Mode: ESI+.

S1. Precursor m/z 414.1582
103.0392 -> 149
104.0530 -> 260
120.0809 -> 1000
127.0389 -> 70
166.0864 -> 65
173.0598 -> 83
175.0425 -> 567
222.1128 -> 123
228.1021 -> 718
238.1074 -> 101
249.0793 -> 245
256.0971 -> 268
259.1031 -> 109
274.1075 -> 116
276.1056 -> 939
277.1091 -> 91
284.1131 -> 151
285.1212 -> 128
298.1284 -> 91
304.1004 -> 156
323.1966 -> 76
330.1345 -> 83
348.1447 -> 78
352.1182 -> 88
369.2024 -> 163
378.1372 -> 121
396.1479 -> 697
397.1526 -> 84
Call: C19H28NO7S+; most likely C19H27NO7S as [M+H]+. No structure assigned. Elutes at 4.0 min.
Peak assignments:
103.0392 C4H7O3+
104.0530 C4H10NS+
120.0809 C8H10N+
127.0389 C6H7O3+
166.0864 C9H12NO2+
173.0598 C11H9O2+
175.0425 C7H11O3S+
222.1128 C12H16NO3+
228.1021 C14H14NO2+
238.1074 C12H16NO4+
249.0793 C10H17O5S+
259.1031 C15H17NOS+•
274.1075 C15H16NO4+
276.1056 C15H18NO2S+
284.1131 C13H18NO6+
285.1212 C13H19NO6+•
298.1284 C14H20NO6+
304.1004 C16H18NO3S+
330.1345 C18H20NO5+ (CH8O2S lost)
348.1447 C18H22NO6+ (CH6OS lost)
378.1372 C19H24NO5S+ (2 H2O lost)
396.1479 C19H26NO6S+ (H2O lost)

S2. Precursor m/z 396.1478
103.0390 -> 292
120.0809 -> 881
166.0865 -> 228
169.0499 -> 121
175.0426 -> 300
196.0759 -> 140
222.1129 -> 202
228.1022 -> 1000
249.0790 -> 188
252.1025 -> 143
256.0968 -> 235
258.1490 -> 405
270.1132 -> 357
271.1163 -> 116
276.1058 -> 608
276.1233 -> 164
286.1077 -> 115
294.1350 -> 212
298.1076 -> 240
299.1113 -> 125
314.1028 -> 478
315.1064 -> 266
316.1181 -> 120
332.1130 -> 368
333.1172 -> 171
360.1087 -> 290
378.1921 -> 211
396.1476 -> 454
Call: Composition C19H26NO6S+; not identified further. This ion alone may not settle the call. Elutes at 4.0 min.
Peak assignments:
103.0390 C4H7O3+
120.0809 C8H10N+
166.0865 C9H12NO2+
169.0499 C8H9O4+
175.0426 C7H11O3S+
196.0759 C13H10NO+
222.1129 C12H16NO3+
228.1022 C14H14NO2+
249.0790 C10H17O5S+
252.1025 C16H14NO2+
256.0968 C15H14NO3+
258.1490 C16H20NO2+
270.1132 C16H16NO3+
276.1058 C15H18NO2S+
276.1233 C15H18NO4+
286.1077 C16H16NO4+
294.1350 C15H20NO5+
298.1076 C17H16NO4+ (C2H10O2S lost)
299.1113 C18H19O2S+ (CH7NO4 lost)
314.1028 C17H16NO5+ (C2H10OS lost)
315.1064 C18H19O3S+ (CH7NO3 lost)
316.1181 C17H18NO5+ (C2H8OS lost)
332.1130 C17H18NO6+ (C2H8S lost)
396.1476 C19H26NO6S+ precursor

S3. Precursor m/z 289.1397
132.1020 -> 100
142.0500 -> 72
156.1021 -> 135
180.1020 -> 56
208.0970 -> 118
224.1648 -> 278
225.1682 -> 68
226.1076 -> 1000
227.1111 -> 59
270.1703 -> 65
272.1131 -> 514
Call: Composition C12H21N2O6+; not identified further. Elutes at 4.2 min.
Peak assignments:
132.1020 C6H14NO2+
142.0500 C6H8NO3+
156.1021 C8H14NO2+
180.1020 C10H14NO2+
208.0970 C11H14NO3+ (CH7NO3 lost)
226.1076 C11H16NO4+ (CH5NO2 lost)
272.1131 C12H18NO6+ (NH3 lost)

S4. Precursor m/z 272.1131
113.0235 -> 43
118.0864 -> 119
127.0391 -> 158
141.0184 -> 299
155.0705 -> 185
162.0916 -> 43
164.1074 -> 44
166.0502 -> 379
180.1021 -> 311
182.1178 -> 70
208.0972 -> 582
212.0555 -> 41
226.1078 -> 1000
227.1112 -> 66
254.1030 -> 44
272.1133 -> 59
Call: Composition C12H18NO6+; not identified further. Likely class: Carboxylic acids and derivatives. Elutes at 4.1 min.
Peak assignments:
113.0235 C5H5O3+
118.0864 C5H12NO2+
127.0391 C6H7O3+
141.0184 C6H5O4+
155.0705 C8H11O3+
162.0916 C10H12NO+
164.1074 C10H14NO+
166.0502 C8H8NO3+
180.1021 C10H14NO2+ (C2H4O4 lost)
182.1178 C10H16NO2+ (C2H2O4 lost)
208.0972 C11H14NO3+ (CH2O2 + H2O lost)
212.0555 C9H10NO5+ (C3H8O lost)
226.1078 C11H16NO4+ (CH2O2 lost)
254.1030 C12H16NO5+ (H2O lost)
272.1133 C12H18NO6+ precursor

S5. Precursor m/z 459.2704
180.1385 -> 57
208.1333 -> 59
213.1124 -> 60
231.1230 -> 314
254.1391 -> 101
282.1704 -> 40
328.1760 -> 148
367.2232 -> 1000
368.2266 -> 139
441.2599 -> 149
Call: Formula C22H38N2O8 ([M+H]+), rings plus double bonds: 5. No structure assigned. Elutes at 4.2 min.
Peak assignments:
180.1385 C11H18NO+
208.1333 C12H18NO2+
213.1124 C11H17O4+
231.1230 C11H19O5+
254.1391 C13H20NO4+
282.1704 C15H24NO4+
328.1760 C16H26NO6+
367.2232 C19H31N2O5+ (C3H8O3 lost)
441.2599 C22H37N2O7+ (H2O lost)

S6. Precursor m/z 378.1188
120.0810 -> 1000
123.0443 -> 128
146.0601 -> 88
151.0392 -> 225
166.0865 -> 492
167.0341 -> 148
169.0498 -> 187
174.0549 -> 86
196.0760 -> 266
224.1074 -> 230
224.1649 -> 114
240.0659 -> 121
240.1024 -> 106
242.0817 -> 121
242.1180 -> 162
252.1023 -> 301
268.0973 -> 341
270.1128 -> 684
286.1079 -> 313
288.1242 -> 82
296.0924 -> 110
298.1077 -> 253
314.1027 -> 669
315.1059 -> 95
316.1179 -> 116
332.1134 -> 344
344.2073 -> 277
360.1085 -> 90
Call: Composition C18H20NO8+; not identified further. Likely class: Carboxylic acids and derivatives. Elutes at 4.0 min.
Peak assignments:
120.0810 C8H10N+
123.0443 C7H7O2+
146.0601 C9H8NO+
151.0392 C8H7O3+
166.0865 C9H12NO2+
167.0341 C8H7O4+
169.0498 C8H9O4+
174.0549 C10H8NO2+
196.0760 C13H10NO+
224.1074 C15H14NO+
240.0659 C14H10NO3+
240.1024 C15H14NO2+
242.0817 C14H12NO3+
242.1180 C15H16NO2+
252.1023 C16H14NO2+
268.0973 C16H14NO3+
270.1128 C16H16NO3+
286.1079 C16H16NO4+ (C2H4O4 lost)
288.1242 C16H18NO4+ (C2H2O4 lost)
296.0924 C17H14NO4+ (CH6O4 lost)
298.1077 C17H16NO4+ (CH4O4 lost)
314.1027 C17H16NO5+ (CH2O2 + H2O lost)
316.1179 C17H18NO5+ (CH2O3 lost)
332.1134 C17H18NO6+ (CH2O2 lost)
360.1085 C18H18NO7+ (H2O lost)

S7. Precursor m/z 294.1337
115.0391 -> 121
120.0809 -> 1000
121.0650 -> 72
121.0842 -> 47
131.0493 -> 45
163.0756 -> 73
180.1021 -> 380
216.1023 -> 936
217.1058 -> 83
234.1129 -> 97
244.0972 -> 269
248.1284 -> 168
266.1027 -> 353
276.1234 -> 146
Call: C15H20NO5+; most likely C15H19NO5 as [M+H]+. No structure assigned. Elutes at 3.9 min.
Peak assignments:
115.0391 C5H7O3+
120.0809 C8H10N+
121.0650 C8H9O+
131.0493 C9H7O+
163.0756 C10H11O2+
180.1021 C10H14NO2+
216.1023 C13H14NO2+ (C2H6O3 lost)
234.1129 C13H16NO3+ (C2H4O2 lost)
244.0972 C14H14NO3+ (CH6O2 lost)
248.1284 C14H18NO3+ (CH2O2 lost)
266.1027 C13H16NO5+ (C2H4 lost)
276.1234 C15H18NO4+ (H2O lost)
Candidates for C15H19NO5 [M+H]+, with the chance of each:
COC(=O)C(Cc1ccccc1)NC(=O)CC(C)C(=O)O: 0.06
COC(=O)C(Cc1ccccc1)NC(=O)CCCC(=O)O: 0.05
COC(=O)C(Cc1ccccc1)NC(=O)C(C)CC(=O)O: 0.05
not listed: 0.84

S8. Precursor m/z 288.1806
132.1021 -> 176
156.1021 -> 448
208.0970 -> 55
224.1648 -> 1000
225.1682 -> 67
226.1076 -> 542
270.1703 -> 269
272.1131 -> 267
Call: C14H26NO5+; most likely C14H25NO5 as [M+H]+. No structure assigned. Elutes at 4.1 min.
Peak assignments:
132.1021 C6H14NO2+
156.1021 C8H14NO2+
208.0970 C11H14NO3+ (C3H12O2 lost)
224.1648 C13H22NO2+ (CH2O2 + H2O lost)
226.1076 C11H16NO4+ (C3H10O lost)
270.1703 C14H24NO4+ (H2O lost)

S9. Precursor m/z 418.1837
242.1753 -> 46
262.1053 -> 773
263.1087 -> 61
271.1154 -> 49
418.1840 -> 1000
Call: C20H29NNaO7+; most likely C20H29NO7 as [M+Na]+. No structure assigned. Likely class: Carboxylic acids and derivatives. This ion alone may not settle the call. Elutes at 4.2 min.
Peak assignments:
242.1753 C13H24NO3+
262.1053 C12H17NNaO4+
271.1154 C11H20NaO6+
418.1840 C20H29NNaO7+ precursor

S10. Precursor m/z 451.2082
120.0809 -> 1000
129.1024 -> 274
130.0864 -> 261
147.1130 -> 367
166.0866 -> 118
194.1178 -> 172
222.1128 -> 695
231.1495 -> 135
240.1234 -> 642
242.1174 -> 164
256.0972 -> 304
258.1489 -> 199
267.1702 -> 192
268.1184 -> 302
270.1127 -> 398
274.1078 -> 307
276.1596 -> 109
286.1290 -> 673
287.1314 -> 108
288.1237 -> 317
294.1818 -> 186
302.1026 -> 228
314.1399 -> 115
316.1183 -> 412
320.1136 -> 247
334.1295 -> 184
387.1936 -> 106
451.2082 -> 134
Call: C22H31N2O8+; most likely C22H30N2O8 as [M+H]+. No structure assigned. Elutes at 3.9 min.
Peak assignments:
120.0809 C8H10N+
129.1024 C6H13N2O+
130.0864 C6H12NO2+
147.1130 C6H15N2O2+
166.0866 C9H12NO2+
194.1178 C11H16NO2+
222.1128 C12H16NO3+
231.1495 C14H19N2O+
240.1234 C12H18NO4+
242.1174 C15H16NO2+
256.0972 C15H14NO3+
258.1489 C16H20NO2+
267.1702 C14H23N2O3+
268.1184 C13H18NO5+
270.1127 C16H16NO3+
274.1078 C15H16NO4+
276.1596 C16H22NO3+
286.1290 C13H20NO6+
288.1237 C16H18NO4+
294.1818 C17H26O4+•
302.1026 C16H16NO5+
314.1399 C18H20NO4+
316.1183 C17H18NO5+
320.1136 C16H18NO6+
334.1295 C17H20NO6+
451.2082 C22H31N2O8+ precursor

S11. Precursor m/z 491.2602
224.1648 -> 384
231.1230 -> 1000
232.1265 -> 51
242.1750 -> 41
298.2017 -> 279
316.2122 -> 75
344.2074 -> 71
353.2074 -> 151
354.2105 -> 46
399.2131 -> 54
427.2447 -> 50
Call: Unknown. Elutes at 3.9 min.

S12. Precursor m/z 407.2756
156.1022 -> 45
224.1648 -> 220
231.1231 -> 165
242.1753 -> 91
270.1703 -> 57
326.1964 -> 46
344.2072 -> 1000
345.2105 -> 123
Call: Unknown. Elutes at 3.9 min.

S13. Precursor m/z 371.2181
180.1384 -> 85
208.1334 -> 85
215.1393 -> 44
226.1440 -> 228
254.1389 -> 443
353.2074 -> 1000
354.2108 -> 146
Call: C18H31N2O6+; most likely C18H30N2O6 as [M+H]+. No structure assigned. Likely class: Carboxylic acids and derivatives. Elutes at 4.0 min.
Peak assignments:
180.1384 C11H18NO+
208.1334 C12H18NO2+
215.1393 C10H19N2O3+
226.1440 C12H20NO3+
254.1389 C13H20NO4+
353.2074 C18H29N2O5+ (H2O lost)

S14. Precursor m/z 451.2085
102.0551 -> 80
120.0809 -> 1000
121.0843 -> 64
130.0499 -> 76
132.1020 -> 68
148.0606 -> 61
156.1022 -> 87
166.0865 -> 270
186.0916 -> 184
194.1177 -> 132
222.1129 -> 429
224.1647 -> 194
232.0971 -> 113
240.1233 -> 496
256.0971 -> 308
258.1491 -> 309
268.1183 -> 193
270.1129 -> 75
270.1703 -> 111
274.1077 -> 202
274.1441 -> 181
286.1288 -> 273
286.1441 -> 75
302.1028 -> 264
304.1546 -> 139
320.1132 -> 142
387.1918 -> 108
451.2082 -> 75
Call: C22H31N2O8+; most likely C22H30N2O8 as [M+H]+. No structure assigned. Elutes at 4.2 min.
Peak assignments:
102.0551 C4H8NO2+
120.0809 C8H10N+
130.0499 C5H8NO3+
132.1020 C6H14NO2+
148.0606 C5H10NO4+
156.1022 C8H14NO2+
166.0865 C9H12NO2+
186.0916 C12H12NO+
194.1177 C11H16NO2+
222.1129 C12H16NO3+
224.1647 C13H22NO2+
232.0971 C13H14NO3+
240.1233 C12H18NO4+
256.0971 C15H14NO3+
258.1491 C16H20NO2+
268.1183 C13H18NO5+
270.1129 C16H16NO3+
270.1703 C14H24NO4+
274.1077 C15H16NO4+
274.1441 C16H20NO3+
286.1288 C13H20NO6+
286.1441 C17H20NO3+
302.1028 C16H16NO5+
304.1546 C17H22NO4+
320.1132 C16H18NO6+
387.1918 C21H27N2O5+ (CH2O2 + H2O lost)
451.2082 C22H31N2O8+ precursor

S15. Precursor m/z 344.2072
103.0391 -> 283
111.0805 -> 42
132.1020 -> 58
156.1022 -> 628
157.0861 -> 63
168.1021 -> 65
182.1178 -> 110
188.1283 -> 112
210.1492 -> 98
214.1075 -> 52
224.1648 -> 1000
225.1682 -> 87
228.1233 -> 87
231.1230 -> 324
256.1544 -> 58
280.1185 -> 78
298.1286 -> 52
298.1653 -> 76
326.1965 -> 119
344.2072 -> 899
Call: Composition C17H30NO6+; not identified further. Elutes at 3.9 min.
Peak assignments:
103.0391 C4H7O3+
111.0805 C7H11O+
132.1020 C6H14NO2+
156.1022 C8H14NO2+
157.0861 C8H13O3+
168.1021 C9H14NO2+
182.1178 C10H16NO2+
188.1283 C9H18NO3+
210.1492 C12H20NO2+
214.1075 C10H16NO4+
224.1648 C13H22NO2+
228.1233 C11H18NO4+
231.1230 C11H19O5+
256.1544 C13H22NO4+ (C4H8O2 lost)
298.1653 C15H24NO5+ (C2H6O lost)
326.1965 C17H28NO5+ (H2O lost)
344.2072 C17H30NO6+ precursor

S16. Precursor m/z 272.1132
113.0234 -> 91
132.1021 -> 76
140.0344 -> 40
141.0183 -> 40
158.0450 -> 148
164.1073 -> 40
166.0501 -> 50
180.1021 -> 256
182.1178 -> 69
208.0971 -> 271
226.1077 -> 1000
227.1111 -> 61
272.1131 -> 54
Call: Composition C12H18NO6+; not identified further. Elutes at 4.2 min.
Peak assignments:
113.0234 C5H5O3+
132.1021 C6H14NO2+
140.0344 C6H6NO3+
141.0183 C6H5O4+
158.0450 C6H8NO4+
164.1073 C10H14NO+
166.0501 C8H8NO3+
180.1021 C10H14NO2+ (C2H4O4 lost)
182.1178 C10H16NO2+ (C2H2O4 lost)
208.0971 C11H14NO3+ (CH2O2 + H2O lost)
226.1077 C11H16NO4+ (CH2O2 lost)
272.1131 C12H18NO6+ precursor

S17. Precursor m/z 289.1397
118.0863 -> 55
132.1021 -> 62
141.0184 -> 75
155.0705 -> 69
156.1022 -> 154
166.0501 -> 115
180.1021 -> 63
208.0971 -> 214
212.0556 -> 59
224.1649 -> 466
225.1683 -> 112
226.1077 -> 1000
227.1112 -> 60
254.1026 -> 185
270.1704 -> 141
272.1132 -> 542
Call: C12H21N2O6+; most likely C12H17NO6 as [M+NH4]+. No structure assigned. Elutes at 4.1 min.
Peak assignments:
118.0863 C5H12NO2+
132.1021 C6H14NO2+
141.0184 C6H5O4+
155.0705 C8H11O3+
156.1022 C8H14NO2+
180.1021 C10H14NO2+
208.0971 C11H14NO3+ (CH7NO3 lost)
212.0556 C9H10NO5+ (C3H11NO lost)
226.1077 C11H16NO4+ (CH5NO2 lost)
254.1026 C12H16NO5+ (H2O + NH3 lost)
272.1132 C12H18NO6+ (NH3 lost)

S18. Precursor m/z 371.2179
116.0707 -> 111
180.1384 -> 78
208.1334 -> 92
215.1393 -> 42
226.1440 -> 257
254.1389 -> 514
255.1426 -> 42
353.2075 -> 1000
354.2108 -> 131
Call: C18H31N2O6+; most likely C18H30N2O6 as [M+H]+. No structure assigned. Elutes at 4.1 min.
Peak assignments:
116.0707 C5H10NO2+
180.1384 C11H18NO+
208.1334 C12H18NO2+
215.1393 C10H19N2O3+
226.1440 C12H20NO3+
254.1389 C13H20NO4+
353.2075 C18H29N2O5+ (H2O lost)

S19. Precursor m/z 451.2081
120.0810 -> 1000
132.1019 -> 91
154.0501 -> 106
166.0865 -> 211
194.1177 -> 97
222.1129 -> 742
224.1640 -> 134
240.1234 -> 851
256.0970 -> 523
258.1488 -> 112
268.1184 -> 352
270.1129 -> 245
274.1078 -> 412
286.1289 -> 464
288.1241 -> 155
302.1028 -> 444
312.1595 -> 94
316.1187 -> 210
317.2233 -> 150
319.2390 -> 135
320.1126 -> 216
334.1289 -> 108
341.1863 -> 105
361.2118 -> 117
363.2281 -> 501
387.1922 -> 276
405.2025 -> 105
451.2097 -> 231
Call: C22H31N2O8+; most likely C22H30N2O8 as [M+H]+. No structure assigned. Elutes at 4.0 min.
Peak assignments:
120.0810 C8H10N+
132.1019 C6H14NO2+
154.0501 C7H8NO3+
166.0865 C9H12NO2+
194.1177 C11H16NO2+
222.1129 C12H16NO3+
224.1640 C13H22NO2+
240.1234 C12H18NO4+
256.0970 C15H14NO3+
258.1488 C16H20NO2+
268.1184 C13H18NO5+
270.1129 C16H16NO3+
274.1078 C15H16NO4+
286.1289 C13H20NO6+
288.1241 C16H18NO4+
302.1028 C16H16NO5+
312.1595 C19H22NO3+
316.1187 C17H18NO5+
317.2233 C19H29N2O2+
319.2390 C19H31N2O2+
320.1126 C16H18NO6+
334.1289 C17H20NO6+
341.1863 C20H25N2O3+
361.2118 C20H29N2O4+ (C2H2O4 lost)
363.2281 C20H31N2O4+ (C2O4 lost)
387.1922 C21H27N2O5+ (CH2O2 + H2O lost)
405.2025 C21H29N2O6+ (CH2O2 lost)
451.2097 C22H31N2O8+ precursor

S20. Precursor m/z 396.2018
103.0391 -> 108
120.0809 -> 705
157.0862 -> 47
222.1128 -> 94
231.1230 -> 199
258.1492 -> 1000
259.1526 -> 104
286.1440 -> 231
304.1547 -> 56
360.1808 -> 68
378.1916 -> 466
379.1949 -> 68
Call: C20H30NO7+; most likely C20H29NO7 as [M+H]+. No structure assigned. Elutes at 4.2 min.
Peak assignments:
103.0391 C4H7O3+
120.0809 C8H10N+
157.0862 C8H13O3+
222.1128 C12H16NO3+
231.1230 C11H19O5+
258.1492 C16H20NO2+
286.1440 C17H20NO3+
304.1547 C17H22NO4+ (C3H8O3 lost)
360.1808 C20H26NO5+ (2 H2O lost)
378.1916 C20H28NO6+ (H2O lost)

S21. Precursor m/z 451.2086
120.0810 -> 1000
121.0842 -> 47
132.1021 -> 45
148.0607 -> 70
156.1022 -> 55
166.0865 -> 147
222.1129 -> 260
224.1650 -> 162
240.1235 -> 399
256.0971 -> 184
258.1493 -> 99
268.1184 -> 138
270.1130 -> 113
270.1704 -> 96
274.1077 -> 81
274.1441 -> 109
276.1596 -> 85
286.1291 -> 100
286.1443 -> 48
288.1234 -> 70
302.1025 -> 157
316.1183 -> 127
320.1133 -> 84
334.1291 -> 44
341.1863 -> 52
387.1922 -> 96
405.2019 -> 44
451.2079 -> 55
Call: C22H31N2O8+; most likely C22H30N2O8 as [M+H]+. No structure assigned. Likely class: Carboxylic acids and derivatives. Elutes at 4.1 min.
Peak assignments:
120.0810 C8H10N+
132.1021 C6H14NO2+
148.0607 C5H10NO4+
156.1022 C8H14NO2+
166.0865 C9H12NO2+
222.1129 C12H16NO3+
224.1650 C13H22NO2+
240.1235 C12H18NO4+
256.0971 C15H14NO3+
258.1493 C16H20NO2+
268.1184 C13H18NO5+
270.1130 C16H16NO3+
270.1704 C14H24NO4+
274.1077 C15H16NO4+
274.1441 C16H20NO3+
276.1596 C16H22NO3+
286.1291 C13H20NO6+
286.1443 C17H20NO3+
288.1234 C16H18NO4+
302.1025 C16H16NO5+
316.1183 C17H18NO5+
320.1133 C16H18NO6+
334.1291 C17H20NO6+
341.1863 C20H25N2O3+
387.1922 C21H27N2O5+ (CH2O2 + H2O lost)
405.2019 C21H29N2O6+ (CH2O2 lost)
451.2079 C22H31N2O8+ precursor

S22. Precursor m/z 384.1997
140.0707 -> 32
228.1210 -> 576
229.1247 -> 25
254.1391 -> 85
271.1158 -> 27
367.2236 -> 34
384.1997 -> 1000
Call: C17H31NNaO7+; most likely C17H31NO7 as [M+Na]+. No structure assigned. This ion alone may not settle the call. Elutes at 3.9 min.
Peak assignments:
140.0707 C7H10NO2+
228.1210 C9H19NNaO4+
254.1391 C13H20NO4+
271.1158 C11H20NaO6+
384.1997 C17H31NNaO7+ precursor

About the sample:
Sample origin: Novosphingobium sp. CF614
Acquired on: Q Exactive
Study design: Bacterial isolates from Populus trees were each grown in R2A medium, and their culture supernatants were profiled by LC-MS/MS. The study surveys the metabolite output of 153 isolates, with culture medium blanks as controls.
Material: culture supernatant
Medium: R2A
Method: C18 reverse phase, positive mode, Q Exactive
Extract: methanol-water (1:1)
Strain: Novosphingobium sp. CF614
Data set: Populus trees 153 microbial isolates
